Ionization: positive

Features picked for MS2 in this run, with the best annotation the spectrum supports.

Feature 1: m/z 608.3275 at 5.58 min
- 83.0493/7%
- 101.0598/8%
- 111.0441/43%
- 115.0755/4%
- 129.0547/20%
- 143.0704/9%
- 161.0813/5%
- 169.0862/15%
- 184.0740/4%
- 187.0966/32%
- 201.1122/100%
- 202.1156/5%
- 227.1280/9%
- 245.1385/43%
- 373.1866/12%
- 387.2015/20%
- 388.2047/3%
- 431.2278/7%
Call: Ion C28H50NO13+, likely [M+NH4]+ of C28H46O13; structure open.
Annotated peaks: m/z 431.2278 C21H35O9+; m/z 387.2015 C19H31O8+; m/z 373.1866 C18H29O8+; m/z 245.1385 C12H21O5+; m/z 227.1280 C12H19O4+; m/z 201.1122 C10H17O4+; m/z 187.0966 C9H15O4+; m/z 169.0862 C9H13O3+; m/z 161.0813 C7H13O4+; m/z 143.0704 C7H11O3+; m/z 129.0547 C6H9O3+; m/z 115.0755 C6H11O2+; m/z 111.0441 C6H7O2+; m/z 101.0598 C5H9O2+; m/z 83.0493 C5H7O+

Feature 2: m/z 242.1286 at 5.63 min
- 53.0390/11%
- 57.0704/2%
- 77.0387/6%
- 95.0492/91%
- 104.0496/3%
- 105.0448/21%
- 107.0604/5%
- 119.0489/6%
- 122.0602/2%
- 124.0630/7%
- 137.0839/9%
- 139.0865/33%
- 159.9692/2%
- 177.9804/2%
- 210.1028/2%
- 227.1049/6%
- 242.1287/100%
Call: Ion C14H16N3O+, likely [M+H]+ of C14H15N3O; structure open. Likely class: Benzene and substituted derivatives.
Ranked candidates for C14H15N3O [M+H]+: 2-methoxy-5-methyl-4-phenyldiazenylaniline, COc1cc(N=Nc2ccccc2)c(C)cc1N: 0.46; 5-methoxy-2-methyl-4-phenyldiazenylaniline, COc1cc(N)c(C)cc1N=Nc1ccccc1: 0.09; 5-methoxy-2-methyl-3-phenyldiazenylaniline, COc1cc(N)c(C)c(N=Nc2ccccc2)c1: 0.04; not listed: 0.41
Annotated peaks: m/z 242.1287 precursor; m/z 139.0865 C7H11N2O+; m/z 137.0839 C8H11NO+•; m/z 119.0489 C8H7O+; m/z 107.0604 C6H7N2+; m/z 105.0448 C6H5N2+; m/z 95.0492 C6H7O+; m/z 77.0387 C6H5+; m/z 53.0390 C4H5+

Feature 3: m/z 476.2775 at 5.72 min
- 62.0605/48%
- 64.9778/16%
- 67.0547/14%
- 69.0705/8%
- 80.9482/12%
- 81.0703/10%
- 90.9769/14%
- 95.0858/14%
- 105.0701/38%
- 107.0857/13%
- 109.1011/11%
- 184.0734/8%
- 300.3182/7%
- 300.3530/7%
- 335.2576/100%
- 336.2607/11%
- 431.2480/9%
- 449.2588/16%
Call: The ion is C23H43NO7P+.
Annotated peaks: m/z 335.2576 C21H35O3+; m/z 184.0734 C5H15NO4P+; m/z 109.1011 C8H13+; m/z 107.0857 C8H11+; m/z 105.0701 C8H9+; m/z 95.0858 C7H11+; m/z 81.0703 C6H9+; m/z 69.0705 C5H9+; m/z 67.0547 C5H7+; m/z 62.0605 C2H8NO+

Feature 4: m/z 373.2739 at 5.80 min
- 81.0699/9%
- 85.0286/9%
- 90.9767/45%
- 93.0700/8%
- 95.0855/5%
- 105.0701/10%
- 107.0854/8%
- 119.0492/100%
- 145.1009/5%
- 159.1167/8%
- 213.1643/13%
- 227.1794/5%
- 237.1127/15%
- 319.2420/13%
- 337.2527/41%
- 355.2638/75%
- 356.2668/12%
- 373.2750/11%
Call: The ion is C24H37O3+.
Annotated peaks: m/z 373.2750 precursor; m/z 355.2638 C24H35O2+; m/z 337.2527 C24H33O+; m/z 319.2420 C24H31+; m/z 227.1794 C17H23+; m/z 213.1643 C16H21+; m/z 159.1167 C12H15+; m/z 145.1009 C11H13+; m/z 119.0492 C8H7O+; m/z 107.0854 C8H11+; m/z 105.0701 C8H9+; m/z 95.0855 C7H11+; m/z 93.0700 C7H9+; m/z 85.0286 C4H5O2+; m/z 81.0699 C6H9+

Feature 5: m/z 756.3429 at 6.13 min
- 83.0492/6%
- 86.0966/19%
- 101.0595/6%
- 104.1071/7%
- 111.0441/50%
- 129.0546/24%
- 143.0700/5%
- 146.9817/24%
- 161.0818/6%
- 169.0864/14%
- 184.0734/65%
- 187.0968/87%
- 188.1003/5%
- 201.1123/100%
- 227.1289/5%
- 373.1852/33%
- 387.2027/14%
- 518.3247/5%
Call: Formula only (level 4): C41H47ClFN7O4, [M+H]+.
Annotated peaks: m/z 387.2027 C20H27N4O4+; m/z 373.1852 C22H27ClFN2+; m/z 201.1123 C10H17O4+; m/z 187.0968 C9H15O4+; m/z 143.0700 C7H11O3+; m/z 129.0546 C6H9O3+; m/z 104.1071 C5H14NO+; m/z 101.0595 C5H9O2+; m/z 86.0966 C5H12N+; m/z 83.0492 C5H7O+

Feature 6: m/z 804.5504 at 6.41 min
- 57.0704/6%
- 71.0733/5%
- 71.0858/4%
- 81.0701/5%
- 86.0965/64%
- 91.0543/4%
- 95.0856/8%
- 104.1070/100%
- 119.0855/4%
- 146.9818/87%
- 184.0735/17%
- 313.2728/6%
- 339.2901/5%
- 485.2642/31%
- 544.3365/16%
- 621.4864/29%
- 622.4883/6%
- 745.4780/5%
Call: Ion C44H80NNaO8P+, likely [M+Na]+ of C44H80NO8P; structure open. Likely class: Glycerophospholipids.
Annotated peaks: m/z 745.4780 C41H71NaO8P+; m/z 544.3365 C26H52NNaO7P+; m/z 485.2642 C23H43NaO7P+; m/z 339.2901 C21H39O3+; m/z 313.2728 C19H37O3+; m/z 146.9818 C2H5NaO4P+; m/z 104.1070 C5H14NO+; m/z 95.0856 C7H11+; m/z 91.0543 C7H7+; m/z 86.0965 C5H12N+; m/z 81.0701 C6H9+; m/z 57.0704 C4H9+

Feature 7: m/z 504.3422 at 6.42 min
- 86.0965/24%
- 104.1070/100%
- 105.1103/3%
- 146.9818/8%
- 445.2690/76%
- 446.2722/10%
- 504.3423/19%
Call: The ion is C24H52NNaO6P+.
Annotated peaks: m/z 504.3423 precursor; m/z 445.2690 C21H43NaO6P+; m/z 146.9818 C2H5NaO4P+; m/z 104.1070 C5H14NO+; m/z 86.0965 C5H12N+

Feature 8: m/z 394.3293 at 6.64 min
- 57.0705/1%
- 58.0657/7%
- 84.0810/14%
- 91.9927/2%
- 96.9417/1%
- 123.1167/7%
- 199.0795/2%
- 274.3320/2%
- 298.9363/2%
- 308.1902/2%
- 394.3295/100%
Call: The ion is C22H45NNaO3+. This ion alone may not settle the call.
Annotated peaks: m/z 394.3295 precursor; m/z 123.1167 C9H15+; m/z 84.0810 C5H10N+; m/z 58.0657 C3H8N+; m/z 57.0705 C4H9+

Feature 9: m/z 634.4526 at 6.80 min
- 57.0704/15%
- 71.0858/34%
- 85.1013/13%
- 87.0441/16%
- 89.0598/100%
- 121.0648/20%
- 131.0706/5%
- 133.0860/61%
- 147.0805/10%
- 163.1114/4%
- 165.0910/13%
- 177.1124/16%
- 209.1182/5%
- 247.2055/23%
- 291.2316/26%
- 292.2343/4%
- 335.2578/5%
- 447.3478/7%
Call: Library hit: Nonoxynol-9; C33H60O10; [M+NH4]+; CCCCCCCCCc1ccc(OCCOCCOCCOCCOCCOCCOCCOCCOCCO)cc1.
Annotated peaks: m/z 335.2578 C21H35O3+; m/z 291.2316 C19H31O2+; m/z 247.2055 C17H27O+; m/z 209.1182 C12H17O3+; m/z 177.1124 C8H17O4+; m/z 165.0910 C10H13O2+; m/z 163.1114 C11H15O+; m/z 147.0805 C10H11O+; m/z 133.0860 C6H13O3+; m/z 131.0706 C6H11O3+; m/z 121.0648 C8H9O+; m/z 89.0598 C4H9O2+; m/z 87.0441 C4H7O2+; m/z 85.1013 C6H13+; m/z 71.0858 C5H11+; m/z 57.0704 C4H9+

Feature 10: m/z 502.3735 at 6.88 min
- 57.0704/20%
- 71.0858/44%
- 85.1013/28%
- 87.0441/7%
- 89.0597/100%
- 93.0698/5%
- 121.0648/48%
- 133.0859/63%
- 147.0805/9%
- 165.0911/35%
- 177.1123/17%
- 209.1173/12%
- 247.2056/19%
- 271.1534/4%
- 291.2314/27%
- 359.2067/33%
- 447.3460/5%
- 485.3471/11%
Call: The ion is C27H52NO7+. Likely class: Benzene and substituted derivatives.
Annotated peaks: m/z 485.3471 C27H49O7+; m/z 359.2067 C18H31O7+; m/z 247.2056 C17H27O+; m/z 209.1173 C12H17O3+; m/z 165.0911 C10H13O2+; m/z 147.0805 C10H11O+; m/z 121.0648 C8H9O+; m/z 93.0698 C7H9+; m/z 87.0441 C4H7O2+; m/z 85.1013 C6H13+; m/z 71.0858 C5H11+; m/z 57.0704 C4H9+

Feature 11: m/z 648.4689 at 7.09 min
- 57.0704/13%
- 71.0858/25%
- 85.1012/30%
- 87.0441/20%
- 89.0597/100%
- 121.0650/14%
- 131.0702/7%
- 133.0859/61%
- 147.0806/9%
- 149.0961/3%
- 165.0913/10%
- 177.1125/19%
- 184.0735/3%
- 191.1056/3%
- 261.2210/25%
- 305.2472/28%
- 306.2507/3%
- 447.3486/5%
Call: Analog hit: Nonoxynol-9 | CCCCCCCCCc1ccc(OCCOCCOCCOCCOCCOCCOCCOCCOCCO)cc1 | [M+NH4]+ | delta +14.0157 | +CH2. So [M+NH4]+ of C34H62O10. Likely change: one more CH2 (methylated form or homolog). The link is tentative.
Annotated peaks: m/z 305.2472 C20H33O2+; m/z 261.2210 C18H29O+; m/z 165.0913 C10H13O2+; m/z 149.0961 C10H13O+; m/z 147.0806 C10H11O+; m/z 131.0702 C6H11O3+; m/z 121.0650 C8H9O+; m/z 87.0441 C4H7O2+; m/z 85.1012 C6H13+; m/z 71.0858 C5H11+; m/z 57.0704 C4H9+

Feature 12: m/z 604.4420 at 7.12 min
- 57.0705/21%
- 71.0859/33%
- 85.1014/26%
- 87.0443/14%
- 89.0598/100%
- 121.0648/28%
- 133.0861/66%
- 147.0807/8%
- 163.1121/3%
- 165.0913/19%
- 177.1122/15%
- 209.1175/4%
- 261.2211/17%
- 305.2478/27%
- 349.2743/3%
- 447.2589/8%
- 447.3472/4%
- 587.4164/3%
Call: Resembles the [M+NH4]+ spectrum of Nonoxynol-9 (CCCCCCCCCc1ccc(OCCOCCOCCOCCOCCOCCOCCOCCOCCO)cc1, m/z 634.4525); the precursor differs by -CH2O. Likely C32H58O9, observed as [M+NH4]+. The link is tentative.
Annotated peaks: m/z 587.4164 C32H59O9+; m/z 305.2478 C20H33O2+; m/z 261.2211 C18H29O+; m/z 209.1175 C12H17O3+; m/z 165.0913 C10H13O2+; m/z 163.1121 C11H15O+; m/z 147.0807 C10H11O+; m/z 121.0648 C8H9O+; m/z 87.0443 C4H7O2+; m/z 85.1014 C6H13+; m/z 71.0859 C5H11+; m/z 57.0705 C4H9+

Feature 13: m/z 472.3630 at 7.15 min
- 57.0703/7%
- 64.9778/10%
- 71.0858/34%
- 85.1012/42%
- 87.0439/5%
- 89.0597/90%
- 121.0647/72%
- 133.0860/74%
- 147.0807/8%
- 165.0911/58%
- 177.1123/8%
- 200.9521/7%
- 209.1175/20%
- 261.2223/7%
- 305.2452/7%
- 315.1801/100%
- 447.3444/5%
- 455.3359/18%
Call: The ion is C26H50NO6+.
Annotated peaks: m/z 455.3359 C26H47O6+; m/z 315.1801 C16H27O6+; m/z 209.1175 C12H17O3+; m/z 165.0911 C10H13O2+; m/z 147.0807 C10H11O+; m/z 121.0647 C8H9O+; m/z 87.0439 C4H7O2+; m/z 85.1012 C6H13+; m/z 71.0858 C5H11+; m/z 57.0703 C4H9+

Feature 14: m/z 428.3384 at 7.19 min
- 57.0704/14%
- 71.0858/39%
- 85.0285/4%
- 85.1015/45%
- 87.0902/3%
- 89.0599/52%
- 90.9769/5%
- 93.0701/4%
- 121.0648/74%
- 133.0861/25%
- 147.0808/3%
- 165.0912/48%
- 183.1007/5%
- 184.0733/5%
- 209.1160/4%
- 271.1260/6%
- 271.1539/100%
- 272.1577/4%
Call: Ion C24H46NO5+, likely [M+NH4]+ of C24H42O5; structure open.
Annotated peaks: m/z 271.1539 C14H23O5+; m/z 183.1007 C10H15O3+; m/z 165.0912 C10H13O2+; m/z 121.0648 C8H9O+; m/z 85.1015 C6H13+; m/z 71.0858 C5H11+; m/z 57.0704 C4H9+

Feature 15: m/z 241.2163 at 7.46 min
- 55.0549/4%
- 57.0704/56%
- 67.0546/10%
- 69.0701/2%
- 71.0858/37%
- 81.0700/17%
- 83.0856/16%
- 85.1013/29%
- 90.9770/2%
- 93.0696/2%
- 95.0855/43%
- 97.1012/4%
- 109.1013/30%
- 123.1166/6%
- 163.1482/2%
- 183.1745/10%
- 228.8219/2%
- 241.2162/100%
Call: The ion is C15H29O2+.
Annotated peaks: m/z 241.2162 precursor; m/z 183.1745 C12H23O+; m/z 123.1166 C9H15+; m/z 109.1013 C8H13+; m/z 97.1012 C7H13+; m/z 95.0855 C7H11+; m/z 85.1013 C6H13+; m/z 83.0856 C6H11+; m/z 81.0700 C6H9+; m/z 71.0858 C5H11+; m/z 69.0701 C5H9+; m/z 67.0546 C5H7+; m/z 57.0704 C4H9+; m/z 55.0549 C4H7+

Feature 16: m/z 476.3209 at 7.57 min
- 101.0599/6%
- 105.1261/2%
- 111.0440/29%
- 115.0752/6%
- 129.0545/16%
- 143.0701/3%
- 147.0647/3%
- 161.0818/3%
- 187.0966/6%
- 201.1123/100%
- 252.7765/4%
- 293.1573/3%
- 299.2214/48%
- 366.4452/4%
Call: Ion C24H46NO8+, likely [M+NH4]+ of C24H42O8; structure open.
Annotated peaks: m/z 299.2214 C17H31O4+; m/z 201.1123 C10H17O4+; m/z 187.0966 C9H15O4+; m/z 129.0545 C6H9O3+; m/z 115.0752 C6H11O2+; m/z 111.0440 C6H7O2+; m/z 101.0599 C5H9O2+

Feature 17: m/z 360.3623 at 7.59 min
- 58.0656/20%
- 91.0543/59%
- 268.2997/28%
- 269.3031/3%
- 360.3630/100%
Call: The ion is C25H46N+. Likely class: Benzene and substituted derivatives.
Annotated peaks: m/z 360.3630 precursor; m/z 268.2997 C18H38N+; m/z 91.0543 C7H7+; m/z 58.0656 C3H8N+

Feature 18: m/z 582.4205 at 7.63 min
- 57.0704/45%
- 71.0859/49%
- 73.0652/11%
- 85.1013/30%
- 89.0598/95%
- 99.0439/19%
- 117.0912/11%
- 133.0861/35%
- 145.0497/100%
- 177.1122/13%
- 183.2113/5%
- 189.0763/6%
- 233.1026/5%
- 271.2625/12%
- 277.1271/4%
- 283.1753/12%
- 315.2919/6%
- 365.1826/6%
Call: Ion C29H60NO10+, likely [M+NH4]+ of C29H56O10; structure open.
Ranked candidates for C29H56O10 [M+NH4]+: CCCCCCCCCCCCCOCCOCCOCCOCCOCCOCCOC(=O)CCC(=O)O (in silico): 0.20; not listed: 0.80
Annotated peaks: m/z 283.1753 C12H27O7+; m/z 271.2625 C17H35O2+; m/z 233.1026 C10H17O6+; m/z 189.0763 C8H13O5+; m/z 183.2113 C13H27+; m/z 177.1122 C8H17O4+; m/z 145.0497 C6H9O4+; m/z 133.0861 C6H13O3+; m/z 117.0912 C6H13O2+; m/z 99.0439 C5H7O2+; m/z 89.0598 C4H9O2+; m/z 85.1013 C6H13+; m/z 73.0652 C4H9O+; m/z 71.0859 C5H11+; m/z 57.0704 C4H9+

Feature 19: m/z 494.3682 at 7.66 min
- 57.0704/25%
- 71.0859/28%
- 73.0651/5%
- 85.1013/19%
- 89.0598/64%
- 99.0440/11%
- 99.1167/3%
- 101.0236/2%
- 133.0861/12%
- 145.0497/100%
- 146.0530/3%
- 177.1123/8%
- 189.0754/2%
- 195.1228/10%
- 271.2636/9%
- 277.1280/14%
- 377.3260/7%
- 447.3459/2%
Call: Ion C25H52NO8+, likely [M+NH4]+ of C25H48O8; structure open.
Ranked candidates for C25H48O8 [M+NH4]+: CCCCCCCCCCCCCOCCOCCOCCOCCOC(=O)CCC(=O)O (in silico): 0.22; not listed: 0.78
Annotated peaks: m/z 377.3260 C21H45O5+; m/z 271.2636 C17H35O2+; m/z 195.1228 C8H19O5+; m/z 177.1123 C8H17O4+; m/z 145.0497 C6H9O4+; m/z 133.0861 C6H13O3+; m/z 99.0440 C5H7O2+; m/z 89.0598 C4H9O2+; m/z 85.1013 C6H13+; m/z 73.0651 C4H9O+; m/z 71.0859 C5H11+; m/z 57.0704 C4H9+

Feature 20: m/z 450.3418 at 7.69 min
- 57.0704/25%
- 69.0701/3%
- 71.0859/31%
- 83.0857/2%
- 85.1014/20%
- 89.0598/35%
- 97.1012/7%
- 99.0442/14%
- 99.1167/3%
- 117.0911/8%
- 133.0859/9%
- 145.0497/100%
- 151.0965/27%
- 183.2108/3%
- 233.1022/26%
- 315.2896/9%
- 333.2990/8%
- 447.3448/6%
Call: Ion C23H48NO7+, likely [M+NH4]+ of C23H44O7; structure open.
Ranked candidates for C23H44O7 [M+NH4]+: CCCCCCCCCCCCCOCCOCCOCCOC(=O)CCC(=O)O (in silico): 0.21; not listed: 0.79
Annotated peaks: m/z 333.2990 C19H41O4+; m/z 315.2896 C19H39O3+; m/z 233.1022 C10H17O6+; m/z 151.0965 C6H15O4+; m/z 145.0497 C6H9O4+; m/z 133.0859 C6H13O3+; m/z 117.0911 C6H13O2+; m/z 99.0442 C5H7O2+; m/z 97.1012 C7H13+; m/z 89.0598 C4H9O2+; m/z 85.1014 C6H13+; m/z 71.0859 C5H11+; m/z 57.0704 C4H9+
